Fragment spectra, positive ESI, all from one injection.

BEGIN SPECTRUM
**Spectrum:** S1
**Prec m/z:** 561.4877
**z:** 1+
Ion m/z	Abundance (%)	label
55.055	13.6	C4H7+
57.070	9.9	C4H9+
67.055	46.8	C5H7+
69.070	28.9	C5H9+
71.086	8.6	C5H11+
81.070	69.7	C6H9+
83.086	35.3	C6H11+
93.070	10.2	C7H9+
95.085	76.3	C7H11+
97.101	25.4	C7H13+
107.085	12.3	C8H11+
109.101	46.7	C8H13+
111.117	9.4	C8H15+
119.086	10.0	C9H11+
121.101	23.0	C9H13+
123.117	21.4	C9H15+
135.117	11.3	C10H15+
137.133	10.3	C10H17+
149.132	9.0	C11H17+
163.147	9.1	C12H19+
187.148	11.7	C14H19+
279.231	13.5	C18H31O2+
293.247	11.7	C19H33O2+
307.263	10.6	C20H35O2+
419.388	10.0	C28H51O2+
449.361	8.6
481.319	11.9
561.487	100.0	C36H65O4+ (precursor)
END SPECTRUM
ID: The ion is C36H65O4+. Confidence 1.00. Retention 482 s.

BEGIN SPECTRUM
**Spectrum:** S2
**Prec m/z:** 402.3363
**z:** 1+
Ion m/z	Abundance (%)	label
69.070	2.5
83.086	2.3
93.070	3.1
95.086	2.4
121.065	100.0	C8H9O+
138.091	26.4	C8H12NO+
402.337	17.4	C26H44NO2+ (precursor)
END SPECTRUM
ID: Likely formula C26H43NO2 ([M+H]+, ion C26H44NO2+). Class: Phenols. Confidence 0.94. Retention 487 s.

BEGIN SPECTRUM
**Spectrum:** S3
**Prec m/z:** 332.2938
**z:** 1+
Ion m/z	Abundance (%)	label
57.070	7.2	C4H9+
71.086	4.7	C5H11+
81.070	3.4
95.086	4.2	C7H11+
105.070	100.0	C8H9+
109.101	2.7
122.096	61.9	C8H12N+
142.901	2.2
211.207	2.4
332.294	79.7	C22H38NO+ (precursor)
END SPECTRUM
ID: Likely formula C22H37NO ([M+H]+, ion C22H38NO+). Class: Fatty Acyls. Confidence 0.99. Retention 492 s.
Chance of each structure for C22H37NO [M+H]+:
0.30 phenylethylamide 331, CCCCCCCCCCCCCC(=O)NCCc1ccccc1
0.70 other

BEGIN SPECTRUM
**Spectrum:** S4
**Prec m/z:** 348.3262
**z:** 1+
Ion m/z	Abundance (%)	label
67.055	12.6	C5H7+
69.070	6.8	C5H9+
71.086	16.3	C5H11+
81.070	19.5	C6H9+
83.086	2.7
86.097	7.8	C5H12N+
88.112	100.0	C5H14N+
93.070	2.7
95.086	20.1	C7H11+
107.086	3.1
109.101	11.7	C8H13+
121.101	3.9
123.117	6.0	C9H15+
137.133	2.6
149.133	2.7
156.138	3.3
170.154	4.5	C10H20NO+
184.169	4.3	C11H22NO+
198.185	5.3	C12H24NO+
212.201	5.3	C13H26NO+
226.216	5.4	C14H28NO+
240.232	3.9
243.211	3.2
252.232	2.5
254.248	3.1
261.222	3.6
266.247	2.5
348.326	33.5	C23H42NO+ (precursor)
END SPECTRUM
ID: The ion is C23H42NO+. Class: Fatty Acyls. Confidence 1.00. Retention 493 s.

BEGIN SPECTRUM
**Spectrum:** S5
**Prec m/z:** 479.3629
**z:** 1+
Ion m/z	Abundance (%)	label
130.065	100.0	C9H8N+
158.060	6.8	C10H8NO+
200.143	30.0	C14H18N+
208.206	2.2
254.154	6.1	C17H20NO+
272.164	82.4	C17H22NO2+
END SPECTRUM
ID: Tentative composition C31H47N2O2+. Confidence 0.75. Retention 494 s.

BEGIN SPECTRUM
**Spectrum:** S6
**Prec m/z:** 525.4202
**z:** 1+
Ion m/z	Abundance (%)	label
82.065	1.1
96.081	8.2	C6H10N+
108.081	9.4	C7H10N+
122.096	0.9
144.081	33.7	C10H10N+
251.154	1.2
382.347	23.0	C27H44N+
394.347	0.7
525.420	100.0	C37H53N2+ (precursor)
END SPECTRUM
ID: Tentative composition C37H53N2+. Confidence 0.72. Retention 496 s.

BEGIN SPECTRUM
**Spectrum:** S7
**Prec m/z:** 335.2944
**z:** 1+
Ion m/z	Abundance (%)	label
55.055	6.7	C4H7+
57.070	10.0	C4H9+
67.055	60.4	C5H7+
69.070	12.7	C5H9+
81.070	95.8	C6H9+
83.086	12.9	C6H11+
93.070	9.5	C7H9+
95.086	100.0	C7H11+
97.101	8.5	C7H13+
107.085	12.7	C8H11+
109.101	47.9	C8H13+
119.085	7.2	C9H11+
121.101	14.1	C9H13+
123.117	30.2	C9H15+
131.085	9.2	C10H11+
133.101	6.8	C10H13+
135.117	13.4	C10H15+
137.132	16.1	C10H17+
147.116	9.3	C11H15+
149.132	10.7	C11H17+
161.132	8.6	C12H17+
163.148	9.0	C12H19+
173.132	10.8	C13H17+
177.164	8.1	C13H21+
243.211	13.4
261.221	15.6	C18H29O+ (loss of C4H10O)
279.232	11.6	C18H31O2+ (loss of C4H8)
335.295	21.8	C22H39O2+ (precursor)
END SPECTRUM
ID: The ion is C22H39O2+. Confidence 1.00. Retention 498 s.

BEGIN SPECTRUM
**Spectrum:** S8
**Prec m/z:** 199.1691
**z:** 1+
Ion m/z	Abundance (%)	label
55.055	60.2	C4H7+
57.034	7.7	C3H5O+
57.070	39.6	C4H9+
67.055	12.8	C5H7+
69.070	100.0	C5H9+
71.049	9.3	C4H7O+
71.086	20.1	C5H11+
79.054	9.4	C6H7+
81.070	41.2	C6H9+
83.086	97.6	C6H11+
85.065	8.6	C5H9O+
85.101	12.2	C6H13+
93.070	27.6	C7H9+
95.085	25.7	C7H11+
97.065	20.7	C6H9O+
97.101	70.2	C7H13+
99.080	6.7	C6H11O+
107.085	39.3	C8H11+ (loss of C4H12O2)
109.101	11.9	C8H13+ (loss of C4H10O2)
111.080	22.8	C7H11O+ (loss of C5H12O)
111.117	9.6	C8H15+ (loss of C4H8O2)
121.101	32.6	C9H13+ (loss of C3H10O2)
123.117	9.0	C9H15+ (loss of C3H8O2)
125.096	17.9	C8H13O+ (loss of C4H10O)
135.117	10.0	C10H15+ (loss of C2H8O2)
139.112	6.7	C9H15O+ (loss of C3H8O)
163.148	76.0	C12H19+ (loss of 2 H2O)
181.158	26.1	C12H21O+ (loss of H2O)
END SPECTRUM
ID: The ion is C12H23O2+. Confidence 1.00. Retention 505 s.
Chance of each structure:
0.30 5-Dodecanolide, CCCCCCCC1CCCC(=O)O1 as [M+H]+
0.03 3-hydroxylauric acid, CCCCCCCCCC(O)CC(=O)O as [M+H-H2O]+
0.67 other

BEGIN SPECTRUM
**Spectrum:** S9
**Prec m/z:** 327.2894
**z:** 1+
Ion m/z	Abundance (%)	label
55.055	17.1	C4H7+
57.070	82.4	C4H9+
67.055	45.0	C5H7+
69.070	54.4	C5H9+
71.086	75.8	C5H11+
79.054	16.5	C6H7+
81.070	100.0	C6H9+
83.086	70.9	C6H11+
91.054	13.0	C7H7+
93.070	16.8	C7H9+
95.086	69.3	C7H11+
97.101	60.3	C7H13+
105.070	12.7	C8H9+
107.086	30.3	C8H11+
109.101	50.8	C8H13+
111.117	32.8	C8H15+
119.086	14.1	C9H11+
121.101	21.7	C9H13+
123.117	51.5	C9H15+
133.101	19.7	C10H13+
135.117	18.0	C10H15+
141.127	66.9	C9H17O+
147.117	23.8	C11H15+
245.227	24.8	C18H29+ (loss of C2H10O3)
253.252	12.3	C17H33O+ (loss of C3H6O2)
263.236	25.1	C18H31O+ (loss of C2H8O2)
286.302	33.1
299.257	44.1
END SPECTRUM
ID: Likely formula C20H38O3 ([M+H]+, ion C20H39O3+). Confidence 0.96. Retention 508 s.
Chance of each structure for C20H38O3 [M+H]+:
0.24 ethyl 10-oxooctadecanoate, CCCCCCCCC(=O)CCCCCCCCC(=O)OCC
0.76 other

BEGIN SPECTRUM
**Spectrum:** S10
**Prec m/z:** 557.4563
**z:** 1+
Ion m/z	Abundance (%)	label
55.055	7.5	C4H7+
67.055	30.0	C5H7+
69.070	18.7	C5H9+
81.070	33.8	C6H9+
83.086	11.0	C6H11+
91.054	7.6	C7H7+
93.070	16.9	C7H9+
95.086	100.0	C7H11+
97.101	11.9	C7H13+
105.070	11.1	C8H9+
107.085	17.7	C8H11+
109.101	24.7	C8H13+
119.085	19.8	C9H11+
121.101	28.0	C9H13+
123.117	14.5	C9H15+
133.101	12.5	C10H13+
135.117	15.8	C10H15+
147.117	9.2	C11H15+
149.132	8.6	C11H17+
159.117	7.7	C12H15+
161.133	11.5	C12H17+
173.132	11.1	C13H17+
193.885	7.4
303.231	7.6	C20H31O2+
305.248	7.2	C20H33O2+
521.433	8.5
539.445	11.2	C36H59O3+ (loss of H2O)
557.454	58.6	C36H61O4+ (precursor)
END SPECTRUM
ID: The ion is C36H61O4+. Class: Fatty Acyls. Confidence 1.00. Retention 509 s.

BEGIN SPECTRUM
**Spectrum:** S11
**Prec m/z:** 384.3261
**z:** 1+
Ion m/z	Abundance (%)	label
55.055	4.2	C4H7+
67.055	4.7	C5H7+
69.070	8.0	C5H9+
81.070	6.9	C6H9+
83.086	4.5	C6H11+
95.085	7.2	C7H11+
97.101	3.0
105.070	100.0	C8H9+
109.101	4.1	C8H13+
120.080	2.4
122.096	71.4	C8H12N+
123.117	2.1
148.076	5.6	C9H10NO+
190.122	2.3
204.138	2.8
218.153	2.6
232.170	2.0
384.326	26.3	C26H42NO+ (precursor)
END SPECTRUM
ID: Likely formula C26H41NO ([M+H]+, ion C26H42NO+). Class: Fatty Acyls. Confidence 0.74. Retention 510 s.

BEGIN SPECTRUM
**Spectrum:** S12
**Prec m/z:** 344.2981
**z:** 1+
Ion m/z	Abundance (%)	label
53.955	4.0
57.071	6.1	C4H9+
60.076	3.8
81.070	7.8	C6H9+
89.042	100.0	C4H9S+
95.086	7.5	C7H11+
106.069	79.9	C4H12NS+
109.101	5.5	C8H13+
162.132	5.3	C8H20NS+
175.821	5.3
296.295	97.7	C19H38NO+ (loss of CH4S)
344.297	14.1	C20H42NOS+ (precursor)
END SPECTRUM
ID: Likely formula C20H41NOS ([M+H]+, ion C20H42NOS+). Confidence 0.99. Retention 511 s.
Chance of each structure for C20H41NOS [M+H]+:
0.20 CCCCCCCCCCCCCCCC(=O)NCCCSC (in silico)
0.80 other

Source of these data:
Source given for the study: environmental samples
MS platform: Q Exactive
Study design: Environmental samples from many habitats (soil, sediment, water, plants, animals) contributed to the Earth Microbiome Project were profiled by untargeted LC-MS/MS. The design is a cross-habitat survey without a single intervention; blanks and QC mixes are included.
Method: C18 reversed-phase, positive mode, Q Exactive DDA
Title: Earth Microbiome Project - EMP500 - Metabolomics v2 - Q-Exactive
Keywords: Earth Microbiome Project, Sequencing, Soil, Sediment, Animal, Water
